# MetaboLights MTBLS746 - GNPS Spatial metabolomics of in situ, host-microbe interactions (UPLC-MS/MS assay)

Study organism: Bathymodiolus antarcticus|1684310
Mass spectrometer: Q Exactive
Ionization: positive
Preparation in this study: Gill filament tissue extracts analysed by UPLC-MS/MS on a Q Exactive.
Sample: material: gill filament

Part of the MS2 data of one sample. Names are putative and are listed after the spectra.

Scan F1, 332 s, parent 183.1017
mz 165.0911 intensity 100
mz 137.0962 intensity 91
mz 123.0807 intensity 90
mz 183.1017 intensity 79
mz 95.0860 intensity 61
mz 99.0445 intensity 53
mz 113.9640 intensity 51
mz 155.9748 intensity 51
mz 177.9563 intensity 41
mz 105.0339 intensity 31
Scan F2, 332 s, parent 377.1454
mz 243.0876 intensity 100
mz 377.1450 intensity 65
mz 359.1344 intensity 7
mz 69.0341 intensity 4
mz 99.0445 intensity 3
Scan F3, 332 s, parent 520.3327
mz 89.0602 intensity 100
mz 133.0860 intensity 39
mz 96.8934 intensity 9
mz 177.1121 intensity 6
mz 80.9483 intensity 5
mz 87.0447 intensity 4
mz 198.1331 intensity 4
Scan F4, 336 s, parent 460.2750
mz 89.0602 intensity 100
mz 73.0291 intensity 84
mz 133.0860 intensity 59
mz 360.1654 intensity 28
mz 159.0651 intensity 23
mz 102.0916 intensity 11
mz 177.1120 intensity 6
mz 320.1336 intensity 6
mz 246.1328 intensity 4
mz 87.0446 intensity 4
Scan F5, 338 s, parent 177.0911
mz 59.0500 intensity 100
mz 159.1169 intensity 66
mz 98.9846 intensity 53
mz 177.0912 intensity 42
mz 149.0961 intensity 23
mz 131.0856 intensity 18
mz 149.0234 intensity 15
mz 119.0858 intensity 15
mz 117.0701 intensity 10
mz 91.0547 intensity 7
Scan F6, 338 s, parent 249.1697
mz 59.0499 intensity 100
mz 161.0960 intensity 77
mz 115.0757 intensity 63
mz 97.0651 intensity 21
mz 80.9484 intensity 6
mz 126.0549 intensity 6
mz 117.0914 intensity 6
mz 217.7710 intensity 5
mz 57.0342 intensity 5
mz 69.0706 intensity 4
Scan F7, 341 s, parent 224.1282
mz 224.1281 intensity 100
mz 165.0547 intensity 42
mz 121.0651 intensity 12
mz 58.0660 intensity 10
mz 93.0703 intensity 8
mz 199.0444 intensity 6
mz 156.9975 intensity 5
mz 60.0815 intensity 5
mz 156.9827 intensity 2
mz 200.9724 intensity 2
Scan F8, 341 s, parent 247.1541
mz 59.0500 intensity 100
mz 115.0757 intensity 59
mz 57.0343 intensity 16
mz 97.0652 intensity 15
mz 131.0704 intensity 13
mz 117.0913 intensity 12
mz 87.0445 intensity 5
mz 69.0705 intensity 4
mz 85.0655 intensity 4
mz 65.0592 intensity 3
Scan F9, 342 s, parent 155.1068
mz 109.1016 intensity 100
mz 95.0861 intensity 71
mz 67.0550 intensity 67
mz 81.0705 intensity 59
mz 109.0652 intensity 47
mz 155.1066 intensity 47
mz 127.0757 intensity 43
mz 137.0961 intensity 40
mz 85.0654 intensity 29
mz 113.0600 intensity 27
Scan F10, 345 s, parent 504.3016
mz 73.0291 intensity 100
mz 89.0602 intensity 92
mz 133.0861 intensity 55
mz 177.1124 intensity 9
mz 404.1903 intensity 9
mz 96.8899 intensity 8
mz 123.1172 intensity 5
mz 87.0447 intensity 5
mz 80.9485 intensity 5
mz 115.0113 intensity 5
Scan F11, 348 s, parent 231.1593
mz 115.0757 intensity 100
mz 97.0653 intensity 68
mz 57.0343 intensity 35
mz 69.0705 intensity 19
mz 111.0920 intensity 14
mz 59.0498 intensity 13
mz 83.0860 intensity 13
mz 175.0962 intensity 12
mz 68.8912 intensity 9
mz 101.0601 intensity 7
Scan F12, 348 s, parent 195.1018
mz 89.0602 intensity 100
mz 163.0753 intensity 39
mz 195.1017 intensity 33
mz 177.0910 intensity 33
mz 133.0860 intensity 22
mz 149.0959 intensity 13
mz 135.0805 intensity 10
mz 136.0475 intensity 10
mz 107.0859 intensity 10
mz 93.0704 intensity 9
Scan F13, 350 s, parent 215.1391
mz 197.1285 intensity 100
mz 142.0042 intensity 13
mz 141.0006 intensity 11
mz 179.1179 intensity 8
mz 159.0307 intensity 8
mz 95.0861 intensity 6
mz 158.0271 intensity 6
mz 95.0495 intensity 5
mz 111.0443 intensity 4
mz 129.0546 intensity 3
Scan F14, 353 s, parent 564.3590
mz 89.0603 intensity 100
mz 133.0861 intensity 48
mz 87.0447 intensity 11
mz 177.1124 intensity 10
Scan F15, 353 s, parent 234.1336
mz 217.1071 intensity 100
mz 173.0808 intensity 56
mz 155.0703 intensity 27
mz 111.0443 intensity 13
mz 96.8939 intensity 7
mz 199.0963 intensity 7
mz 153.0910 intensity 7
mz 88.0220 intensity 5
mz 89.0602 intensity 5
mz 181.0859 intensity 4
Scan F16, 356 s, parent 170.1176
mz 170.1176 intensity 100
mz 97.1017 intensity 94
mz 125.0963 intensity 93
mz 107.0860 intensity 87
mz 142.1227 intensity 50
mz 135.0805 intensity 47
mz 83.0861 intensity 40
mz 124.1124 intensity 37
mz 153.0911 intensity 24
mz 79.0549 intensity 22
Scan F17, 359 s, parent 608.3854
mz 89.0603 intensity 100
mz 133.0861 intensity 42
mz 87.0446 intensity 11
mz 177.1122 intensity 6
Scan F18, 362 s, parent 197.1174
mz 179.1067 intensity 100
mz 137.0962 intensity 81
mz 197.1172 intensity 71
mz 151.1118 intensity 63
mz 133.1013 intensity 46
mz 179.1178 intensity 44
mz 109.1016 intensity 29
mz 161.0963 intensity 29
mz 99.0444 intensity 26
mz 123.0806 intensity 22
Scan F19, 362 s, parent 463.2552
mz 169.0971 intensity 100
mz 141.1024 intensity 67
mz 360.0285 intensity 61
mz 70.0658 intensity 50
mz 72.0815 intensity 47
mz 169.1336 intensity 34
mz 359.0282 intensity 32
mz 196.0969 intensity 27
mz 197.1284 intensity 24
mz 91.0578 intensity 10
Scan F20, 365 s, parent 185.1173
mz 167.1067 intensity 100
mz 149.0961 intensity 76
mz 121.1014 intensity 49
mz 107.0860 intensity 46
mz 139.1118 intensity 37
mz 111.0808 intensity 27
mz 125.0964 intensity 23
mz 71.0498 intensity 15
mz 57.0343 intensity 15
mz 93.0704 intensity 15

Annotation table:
F1 (183.1017): Assigned ions: 165.0911 C10H13O2+, 137.0962 C9H13O+, 123.0807 C8H11O+. Ion formula C10H15O3+; adduct and structure open. (p = 1.00)
F2 (377.1454): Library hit: Riboflavin; C17H20N4O6; [M+H]+; Cc1cc2nc3c(=O)[nH]c(=O)nc-3n(CC(O)C(O)C(O)CO)c2cc1C. Class: Organoheterocyclic compounds > Pteridines and derivatives.
F3 (520.3327): Peaks explained: 177.1121 C8H17O4+, 133.0860 C6H13O3+, 89.0602 C4H9O2+. Best structure, with high confidence: undecaethylene glycol, OCCOCCOCCOCCOCCOCCOCCOCCOCCOCCOCCO (C22H46O12, [M+NH4]+). Likely class: Organooxygen compounds. (p = 0.94).
Possible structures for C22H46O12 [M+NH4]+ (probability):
undecaethylene glycol, OCCOCCOCCOCCOCCOCCOCCOCCOCCOCCOCCO (0.94)
something else (0.06)
F4 (460.2750): Ion C19H42NO11+, likely [M+NH4]+ of C19H38O11; structure open. Likely class: Carboxylic acids and derivatives. (p = 0.93).
Possible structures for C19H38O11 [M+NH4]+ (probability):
O=COCCOCCOCCOCCOCCOCCOCCOCCOCCO (in silico) (0.21)
something else (0.79)
F5 (177.0911): Ion formula C11H13O2+; adduct and structure open. (p = 1.00).
Possible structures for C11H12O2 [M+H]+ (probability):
Cinnamyl acetate, CC(=O)OCC=Cc1ccccc1 (0.19)
something else (0.81)
F6 (249.1697): Ion C12H25O5+, likely [M+H]+ of C12H24O5; structure open. Likely class: Organooxygen compounds. (p = 0.94)
F7 (224.1282): Ion formula C12H18NO3+; adduct and structure open.
F8 (247.1541): Ion C12H23O5+, likely [M+H]+ of C12H22O5; structure open.
F9 (155.1068): Ion C9H15O2+, likely [M+H]+ of C9H14O2; structure open.
Possible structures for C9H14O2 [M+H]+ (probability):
5-pent-1-enyloxolan-2-one, CCCC=CC1CCC(=O)O1 (0.10)
something else (0.90)
F10 (504.3016): Assigned ions: 89.0602 C4H9O2+, 73.0291 C3H5O2+. Ion C21H46NO12+, likely [M+NH4]+ of C21H42O12; structure open. Likely class: Carboxylic acids and derivatives. (p = 0.92)
F11 (231.1593): Ion formula C12H23O4+; adduct and structure open. (p = 0.99)
F12 (195.1018): Ion formula C11H15O3+; adduct and structure open.
F13 (215.1391): Formula C10H18N2O3, ion [M+H]+. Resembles Dethiobiotin (CC1NC(=O)NC1CCCCCC(=O)O) but not peak for peak; possibly an isomer. Belongs to Lipids and lipid-like molecules > Fatty Acyls.
F14 (564.3590): Fragments: 177.1124 C8H17O4+, 133.0861 C6H13O3+, 89.0603 C4H9O2+, 87.0447 C4H7O2+. Best structure, with high confidence: dodecaethylene glycol, OCCOCCOCCOCCOCCOCCOCCOCCOCCOCCOCCOCCO (C24H50O13, [M+NH4]+). Likely class: Organooxygen compounds. (p = 0.96).
Possible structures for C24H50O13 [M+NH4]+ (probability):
dodecaethylene glycol, OCCOCCOCCOCCOCCOCCOCCOCCOCCOCCOCCOCCO (0.96)
something else (0.04)
F15 (234.1336): Ion formula C10H20NO5+; adduct and structure open. (p = 1.00)
F16 (170.1176): Fragments: 125.0963 C8H13O+, 107.0860 C8H11+, 97.1017 C7H13+. Ion formula C9H16NO2+; adduct and structure open. (p = 1.00).
Possible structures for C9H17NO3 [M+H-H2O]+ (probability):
9-amino-9-oxononanoic acid, NC(=O)CCCCCCCC(=O)O (0.10)
something else (0.90)
F17 (608.3854): Best structure, with high confidence: HO-PEG13-OH, OCCOCCOCCOCCOCCOCCOCCOCCOCCOCCOCCOCCOCCO (C26H54O14, [M+NH4]+). Likely class: Organooxygen compounds. (p = 0.96).
Possible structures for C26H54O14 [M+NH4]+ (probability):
HO-PEG13-OH, OCCOCCOCCOCCOCCOCCOCCOCCOCCOCCOCCOCCOCCO (0.96)
something else (0.04)
F18 (197.1174): Ion formula C11H17O3+; adduct and structure open.
F19 (463.2552): Ion C23H35N4O6+, likely [M+H]+ of C23H34N4O6; structure open. Likely class: Polypeptides.
F20 (185.1173): Ion C10H17O3+, likely [M+H]+ of C10H16O3; structure open.
